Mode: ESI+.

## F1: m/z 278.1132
- 278.114 | 999 [precursor]
- 260.103 | 547 [C13H14N3O3+]
- 86.096 | 179 [C5H12N+]
- 141.066 | 178 [C6H9N2O2+]
- 105.034 | 155 [C7H5O+]
- 70.065 | 147 [C4H8N+]
- 261.106 | 145
- 120.081 | 111 [C8H10N+]
- 232.108 | 100 [C12H14N3O2+]
- 81.034 | 93 [C5H5O+]
- 149.023 | 84 [C8H5O3+]
- 166.086 | 63 [C9H12NO2+]
- 120.044 | 59 [C7H6NO+]
- 233.164 | 56
Call: The ion is C13H16N3O4+. (p = 0.90). Eluted at 106 s.

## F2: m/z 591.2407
- 230.113 | 999 [C9H16N3O4+]
- 70.065 | 752 [C4H8N+]
- 213.087 | 206 [C9H13N2O4+]
- 60.045 | 125 [C2H6NO+]
- 231.117 | 107
- 133.061 | 88 [C4H9N2O3+]
- 157.097 | 69 [C7H13N2O2+]
- 317.145 | 57
- 136.076 | 30
- 359.818 | 28
- 71.069 | 28
- 247.107 | 28
- 325.837 | 27
- 326.395 | 26
Call: The ion is C26H35N6O10+. (p = 0.99). Eluted at 109 s.

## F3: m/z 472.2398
- 229.154 | 999 [C11H21N2O3+]
- 70.065 | 902 [C4H8N+]
- 102.055 | 185 [C4H8NO2+]
- 86.096 | 169 [C5H12N+]
- 230.158 | 155
- 115.050 | 74 [C4H7N2O2+]
- 87.055 | 66 [C3H7N2O+]
- 84.081 | 65 [C5H10N+]
- 130.050 | 61 [C5H8NO3+]
- 183.149 | 55 [C10H19N2O+]
- 132.102 | 50 [C6H14NO2+]
- 227.103 | 48 [C10H15N2O4+]
- 244.093 | 42 [C9H14N3O5+]
- 197.129 | 35
Call: C20H34N5O8+; most likely C20H33N5O8 as [M+H]+. No structure assigned. (p = 0.96). Eluted at 111 s.

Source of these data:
Source: Homo sapiens
Mass spectrometer: Q Exactive
Material: stool
Method: positive mode, Q Exactive
Clinical group: schizophrenia
Data set: Schizophrenia and aging study
Repository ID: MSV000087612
